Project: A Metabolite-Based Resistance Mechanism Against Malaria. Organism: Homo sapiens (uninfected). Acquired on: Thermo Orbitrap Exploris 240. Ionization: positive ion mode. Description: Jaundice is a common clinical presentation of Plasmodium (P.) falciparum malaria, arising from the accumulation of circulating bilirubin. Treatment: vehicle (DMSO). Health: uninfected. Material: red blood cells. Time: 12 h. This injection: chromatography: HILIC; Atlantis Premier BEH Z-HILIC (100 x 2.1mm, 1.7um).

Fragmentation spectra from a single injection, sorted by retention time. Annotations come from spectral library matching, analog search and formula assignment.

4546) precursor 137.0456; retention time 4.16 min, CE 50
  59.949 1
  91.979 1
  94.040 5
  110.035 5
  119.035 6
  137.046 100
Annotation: C5H5N4O+; most likely C5H4N4O as [M+H]+. No structure assigned.
Candidates for C5H4N4O [M+H]+, with the chance of each: Hypoxanthine, Oc1ncnc2nc[nH]c12: 37% | Allopurinol, Oc1ncnc2n[nH]cc12: 5% | 7-hydroxypurine, On1cnc2ncncc21: 3% | something else: 55%
Fragment ions: 137.046: precursor | 119.035: C5H3N4+ | 110.035: C4H4N3O+ | 94.040: C4H4N3+

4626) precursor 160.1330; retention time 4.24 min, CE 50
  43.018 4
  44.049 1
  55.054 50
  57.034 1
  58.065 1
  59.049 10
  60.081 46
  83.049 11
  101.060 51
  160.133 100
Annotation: Ion formula C8H18NO2+; adduct and structure open.
Fragment ions: 160.133: precursor | 101.060: C5H9O2+ | 83.049: C5H7O+ | 60.081: C3H10N+ | 59.049: C3H7O+ | 55.054: C4H7+ | 43.018: C2H3O+

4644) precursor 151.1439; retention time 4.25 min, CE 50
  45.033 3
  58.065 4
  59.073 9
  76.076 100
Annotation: Ion formula C6H19N2O2+; adduct and structure open.
Fragment ions: 76.076: C3H10NO+ | 58.065: C3H8N+

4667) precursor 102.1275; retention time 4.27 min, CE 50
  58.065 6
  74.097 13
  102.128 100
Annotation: C6H16N+; most likely C6H15N as [M+H]+. No structure assigned. Likely class: Organonitrogen compounds.
Candidates for C6H15N [M+H]+, with the chance of each: Triethylamine, CCN(CC)CC: 45% | something else: 55%
Fragment ions: 102.128: precursor | 74.097: C4H12N+ | 58.065: C3H8N+

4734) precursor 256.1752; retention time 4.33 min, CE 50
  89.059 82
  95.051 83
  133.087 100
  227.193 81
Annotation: Ion formula C10H26NO6+; adduct and structure open. This ion alone may not settle the call.
Fragment ions: 133.087: C6H13O3+ | 89.059: C4H9O2+

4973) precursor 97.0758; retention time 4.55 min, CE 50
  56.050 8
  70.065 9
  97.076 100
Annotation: Ion formula C5H9N2+; adduct and structure open.
Fragment ions: 97.076: precursor | 70.065: C4H8N+ | 56.050: C3H6N+

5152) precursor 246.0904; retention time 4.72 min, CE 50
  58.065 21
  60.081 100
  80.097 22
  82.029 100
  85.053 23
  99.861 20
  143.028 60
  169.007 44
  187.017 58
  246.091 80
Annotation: Ion formula C9H16N3O3S+; adduct and structure open. Likely class: Carboxylic acids and derivatives.
Candidates for C9H15N3O3S [M+H]+, with the chance of each: C[N+](C)(C)C(CC1NC(=S)NC1=O)C(=O)[O-] (in silico): 8% | C[N+](C)(C)C(C(=O)[O-])C(O)c1c[nH]c(=S)[nH]1: 6% | something else: 86%
Fragment ions: 246.091: precursor | 187.017: C6H7N2O3S+ | 169.007: C6H5N2O2S+ | 143.028: C5H7N2OS+ | 82.029: C4H4NO+ | 60.081: C3H10N+ | 58.065: C3H8N+

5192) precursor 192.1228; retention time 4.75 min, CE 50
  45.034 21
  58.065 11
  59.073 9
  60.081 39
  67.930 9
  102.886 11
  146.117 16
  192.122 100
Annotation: Ion formula C8H18NO4+; adduct and structure open.
Fragment ions: 192.122: precursor | 146.117: C7H16NO2+ | 60.081: C3H10N+ | 58.065: C3H8N+ | 45.034: C2H5O+

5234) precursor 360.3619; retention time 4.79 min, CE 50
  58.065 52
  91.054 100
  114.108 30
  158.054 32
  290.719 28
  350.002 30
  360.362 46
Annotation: Ion formula C25H46N+; adduct and structure open. Likely class: Benzene and substituted derivatives.
Fragment ions: 360.362: precursor | 91.054: C7H7+ | 58.065: C3H8N+

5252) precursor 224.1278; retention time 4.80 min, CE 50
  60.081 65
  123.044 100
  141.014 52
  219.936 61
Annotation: Ion formula C12H18NO3+; adduct and structure open.
Fragment ions: 123.044: C7H7O2+ | 60.081: C3H10N+

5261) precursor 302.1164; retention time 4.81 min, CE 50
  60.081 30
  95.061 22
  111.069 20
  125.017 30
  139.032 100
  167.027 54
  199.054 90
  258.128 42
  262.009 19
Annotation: C12H20N3O4S+; most likely C12H19N3O4S as [M+H]+. No structure assigned. Likely class: Carboxylic acids and derivatives.
Candidates for C12H19N3O4S [M+H]+, with the chance of each: COC(=O)CSc1ncc(CC(C(=O)[O-])[N+](C)(C)C)[nH]1 (in silico): 20% | something else: 80%
Fragment ions: 258.128: C11H20N3O2S+ | 199.054: C8H11N2O2S+ | 167.027: C7H7N2OS+ | 139.032: C6H7N2S+ | 125.017: C5H5N2S+ | 95.061: C5H7N2+ | 60.081: C3H10N+

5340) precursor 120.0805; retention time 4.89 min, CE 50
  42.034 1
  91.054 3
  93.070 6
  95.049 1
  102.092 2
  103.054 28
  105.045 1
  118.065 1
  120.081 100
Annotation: Ion formula C8H10N+; adduct and structure open. Possibly formed in the source.
Fragment ions: 120.081: precursor | 103.054: C8H7+ | 93.070: C7H9+ | 91.054: C7H7+ | 42.034: C2H4N+

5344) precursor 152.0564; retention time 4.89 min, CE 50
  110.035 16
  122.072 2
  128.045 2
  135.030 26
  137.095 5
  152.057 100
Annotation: Ion formula C5H6N5O+; adduct and structure open.
Fragment ions: 152.057: precursor | 135.030: C5H3N4O+ | 110.035: C4H4N3O+

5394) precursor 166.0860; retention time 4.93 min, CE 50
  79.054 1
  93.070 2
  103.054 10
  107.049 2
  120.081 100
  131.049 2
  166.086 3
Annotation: [M+H]+, C9H11NO2, O=C(O)C(N)Cc1ccccc1, Phenylalanine [level 2] Stereochemistry is not determined. Class: Organic acids and derivatives > Carboxylic acids and derivatives.
Fragment ions: 166.086: precursor | 131.049: C9H7O+ | 120.081: C8H10N+ | 107.049: C7H7O+ | 103.054: C8H7+ | 93.070: C7H9+ | 79.054: C6H7+

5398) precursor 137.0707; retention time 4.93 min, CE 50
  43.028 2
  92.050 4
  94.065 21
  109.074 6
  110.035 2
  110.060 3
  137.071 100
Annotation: Ion formula C7H9N2O+; adduct and structure open.
Fragment ions: 137.071: precursor | 110.060: C6H8NO+ | 94.065: C6H8N+ | 92.050: C6H6N+

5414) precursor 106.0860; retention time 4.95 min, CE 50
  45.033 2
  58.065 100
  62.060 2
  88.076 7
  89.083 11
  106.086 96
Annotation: C4H12NO2+; most likely C4H11NO2 as [M+H]+. No structure assigned.
Candidates for C4H11NO2 [M+H]+, with the chance of each: 2-hydroxy-N,N-dimethylethanamine oxide, C[N+](C)([O-])CCO: 49% | something else: 51%
Fragment ions: 106.086: precursor | 88.076: C4H10NO+ | 58.065: C3H8N+

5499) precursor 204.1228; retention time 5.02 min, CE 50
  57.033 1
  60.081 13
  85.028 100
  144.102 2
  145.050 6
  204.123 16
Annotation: Ion formula C9H18NO4+; adduct and structure open. Likely class: Carboxylic acids and derivatives.
Fragment ions: 204.123: precursor | 145.050: C6H9O4+ | 85.028: C4H5O2+ | 60.081: C3H10N+

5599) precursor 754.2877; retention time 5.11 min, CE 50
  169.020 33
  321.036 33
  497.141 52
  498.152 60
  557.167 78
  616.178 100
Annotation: Ion C34H43F3N5O11+; neutral C34H42F3N5O11, RDBE 15; structure open.
Fragment ions: 616.178: C31H29F3NO9+

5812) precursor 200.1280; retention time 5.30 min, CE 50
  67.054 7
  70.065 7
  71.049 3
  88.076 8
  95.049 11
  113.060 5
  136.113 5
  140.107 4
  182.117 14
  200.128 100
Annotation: Ion formula C10H18NO3+; adduct and structure open.
Fragment ions: 200.128: precursor | 182.117: C10H16NO2+ | 140.107: C8H14NO+ | 136.113: C9H14N+ | 113.060: C6H9O2+ | 95.049: C6H7O+ | 88.076: C4H10NO+ | 71.049: C4H7O+ | 70.065: C4H8N+ | 67.054: C5H7+

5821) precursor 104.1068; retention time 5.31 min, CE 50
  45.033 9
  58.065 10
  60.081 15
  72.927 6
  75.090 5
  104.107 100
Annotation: Ion formula C5H14NO+; adduct and structure open. Likely class: Organonitrogen compounds.
Fragment ions: 104.107: precursor | 60.081: C3H10N+ | 58.065: C3H8N+ | 45.033: C2H5O+

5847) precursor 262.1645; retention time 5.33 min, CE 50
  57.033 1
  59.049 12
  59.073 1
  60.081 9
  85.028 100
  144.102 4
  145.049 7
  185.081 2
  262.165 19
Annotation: Lipid: CAR 5:0;O (C12H23NO5, [M+H]+). Only the carbons, unsaturation and extra oxygens of the chain are known.
Fragment ions: 262.165: precursor | 145.049: C6H9O4+ | 85.028: C4H5O2+ | 60.081: C3H10N+ | 59.049: C3H7O+

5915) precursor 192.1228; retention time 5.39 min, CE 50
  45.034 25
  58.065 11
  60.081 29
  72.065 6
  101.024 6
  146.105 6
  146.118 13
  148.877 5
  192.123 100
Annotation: Ion formula C8H18NO4+; adduct and structure open.
Fragment ions: 192.123: precursor | 146.118: C7H16NO2+ | 60.081: C3H10N+ | 58.065: C3H8N+ | 45.034: C2H5O+

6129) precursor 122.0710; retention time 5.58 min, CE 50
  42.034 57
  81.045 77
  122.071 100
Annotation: Ion formula C6H8N3+; adduct and structure open.
Fragment ions: 122.071: precursor | 81.045: C4H5N2+ | 42.034: C2H4N+

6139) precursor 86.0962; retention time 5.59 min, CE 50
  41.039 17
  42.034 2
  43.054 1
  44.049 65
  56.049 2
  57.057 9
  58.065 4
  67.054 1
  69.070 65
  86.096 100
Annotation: Ion formula C5H12N+; adduct and structure open. Possibly formed in the source.
Fragment ions: 86.096: precursor | 69.070: C5H9+ | 58.065: C3H8N+ | 44.049: C2H6N+ | 41.039: C3H5+

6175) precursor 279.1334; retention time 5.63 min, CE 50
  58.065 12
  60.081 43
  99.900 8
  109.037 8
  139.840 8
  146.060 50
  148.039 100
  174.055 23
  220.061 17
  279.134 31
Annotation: Ion formula probably C14H19N2O4+.
Fragment ions: 279.134: precursor | 220.061: C11H10NO4+ | 174.055: C10H8NO2+ | 148.039: C8H6NO2+ | 146.060: C9H8NO+ | 60.081: C3H10N+ | 58.065: C3H8N+

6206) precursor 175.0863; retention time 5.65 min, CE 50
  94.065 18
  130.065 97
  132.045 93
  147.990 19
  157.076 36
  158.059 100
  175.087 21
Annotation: Ion formula C10H11N2O+; adduct and structure open. Possibly formed in the source.
Fragment ions: 175.087: precursor | 158.059: C10H8NO+ | 157.076: C10H9N2+ | 132.045: C8H6NO+ | 130.065: C9H8N+ | 94.065: C6H8N+

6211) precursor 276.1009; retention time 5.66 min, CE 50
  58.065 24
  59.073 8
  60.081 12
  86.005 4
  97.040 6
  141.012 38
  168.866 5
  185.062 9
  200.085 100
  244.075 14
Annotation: Formula only (level 4): C10H17N3O4S, [M+H]+.
Fragment ions: 244.075: C9H14N3O3S+ | 200.085: C8H14N3OS+ | 185.062: C9H13O2S+ | 141.012: C5H5N2OS+ | 97.040: C4H5N2O+ | 86.005: C3H4NS+ | 60.081: C3H10N+ | 58.065: C3H8N+

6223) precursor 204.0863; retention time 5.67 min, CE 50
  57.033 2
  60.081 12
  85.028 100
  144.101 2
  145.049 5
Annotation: Ion formula C8H14NO5+; adduct and structure open.
Fragment ions: 145.049: C6H9O4+ | 85.028: C4H5O2+ | 60.081: C3H10N+

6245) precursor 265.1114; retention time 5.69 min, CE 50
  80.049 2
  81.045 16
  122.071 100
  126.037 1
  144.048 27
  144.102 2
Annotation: [M]+, C12H17N4OS, Cc1ncc(C[n+]2csc(CCO)c2C)c(=N)[nH]1, Thiamine [level 2].
Fragment ions: 144.048: C6H10NOS+ | 126.037: C6H8NS+ | 122.071: C6H8N3+ (piece *Cc1cnc(C)[nH]c1=N) | 81.045: C4H5N2+ | 80.049: C5H6N+

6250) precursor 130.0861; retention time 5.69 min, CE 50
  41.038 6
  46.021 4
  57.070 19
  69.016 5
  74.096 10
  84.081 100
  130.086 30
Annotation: C6H12NO2+; most likely C6H11NO2 as [M+H]+. No structure assigned. Likely class: Carboxylic acids and derivatives.
Fragment ions: 130.086: precursor | 84.081: C5H10N+ | 74.096: C4H12N+ | 57.070: C4H9+ | 41.038: C3H5+

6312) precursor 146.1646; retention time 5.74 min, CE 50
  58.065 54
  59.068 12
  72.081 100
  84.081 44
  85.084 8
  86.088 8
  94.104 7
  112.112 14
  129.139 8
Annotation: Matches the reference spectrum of spermidine. Formula C7H19N3, ion [M+H]+, structure NCCCCNCCCN. Isomers are not excluded. Class: Organonitrogen compounds.
Fragment ions: 129.139: C7H17N2+ | 72.081: C4H10N+ (piece *CCCCN) | 58.065: C3H8N+

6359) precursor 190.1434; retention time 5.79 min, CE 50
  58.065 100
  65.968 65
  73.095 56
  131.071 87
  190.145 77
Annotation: Ion formula C9H20NO3+; adduct and structure open.
Fragment ions: 190.145: precursor | 131.071: C6H11O3+ | 58.065: C3H8N+

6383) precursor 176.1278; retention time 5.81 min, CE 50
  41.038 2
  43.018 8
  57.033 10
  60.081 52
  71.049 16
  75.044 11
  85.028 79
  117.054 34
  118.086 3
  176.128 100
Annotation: Ion formula C8H18NO3+; adduct and structure open.
Fragment ions: 176.128: precursor | 117.054: C5H9O3+ | 85.028: C4H5O2+ | 75.044: C3H7O2+ | 71.049: C4H7O+ | 60.081: C3H10N+ | 57.033: C3H5O+ | 43.018: C2H3O+

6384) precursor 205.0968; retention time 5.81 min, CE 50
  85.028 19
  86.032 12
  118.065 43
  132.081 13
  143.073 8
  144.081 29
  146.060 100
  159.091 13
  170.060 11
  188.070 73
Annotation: Tryptophan, C11H12N2O2, [M+H]+, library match (level 2). SMILES NC(Cc1c[nH]c2ccccc12)C(=O)O. Compound class: Organoheterocyclic compounds > Indoles and derivatives.
Fragment ions: 188.070: C11H10NO2+ | 170.060: C11H8NO+ | 159.091: C10H11N2+ tryptophan immonium | 146.060: C9H8NO+ | 144.081: C10H10N+ | 132.081: C9H10N+ (piece *Cc1c[nH]c2ccccc12) | 118.065: C8H8N+ (piece *c1c[nH]c2ccccc12)

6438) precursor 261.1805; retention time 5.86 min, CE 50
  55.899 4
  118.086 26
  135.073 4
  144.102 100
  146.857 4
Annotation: Ion formula C12H25N2O4+; adduct and structure open.
Fragment ions: 144.102: C7H14NO2+ | 118.086: C5H12NO2+

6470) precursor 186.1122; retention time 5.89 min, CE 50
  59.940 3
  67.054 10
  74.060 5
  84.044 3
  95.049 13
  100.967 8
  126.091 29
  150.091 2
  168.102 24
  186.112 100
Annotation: C9H16NO3+; most likely C9H15NO3 as [M+H]+. No structure assigned.
Candidates for C9H15NO3 [M+H]+, with the chance of each: Ecgonine, CN1C2CCC1C(C(=O)O)C(O)C2: 31% | something else: 69%
Fragment ions: 186.112: precursor | 168.102: C9H14NO2+ | 150.091: C9H12NO+ | 126.091: C7H12NO+ | 95.049: C6H7O+ | 84.044: C4H6NO+ | 74.060: C3H8NO+ | 67.054: C5H7+

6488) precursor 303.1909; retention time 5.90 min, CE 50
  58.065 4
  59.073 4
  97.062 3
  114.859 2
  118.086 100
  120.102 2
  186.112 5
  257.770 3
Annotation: Ion formula C14H27N2O5+; adduct and structure open.
Fragment ions: 186.112: C9H16NO3+ | 118.086: C5H12NO2+ | 58.065: C3H8N+

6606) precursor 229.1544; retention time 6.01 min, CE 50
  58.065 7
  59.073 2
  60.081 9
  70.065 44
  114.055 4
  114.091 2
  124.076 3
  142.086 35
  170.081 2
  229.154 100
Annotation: Ion formula C11H21N2O3+; adduct and structure open. Likely class: Carboxylic acids and derivatives.
Fragment ions: 229.154: precursor | 170.081: C8H12NO3+ | 142.086: C7H12NO2+ | 124.076: C7H10NO+ | 114.091: C6H12NO+ | 114.055: C5H8NO2+ | 70.065: C4H8N+ | 60.081: C3H10N+ | 58.065: C3H8N+
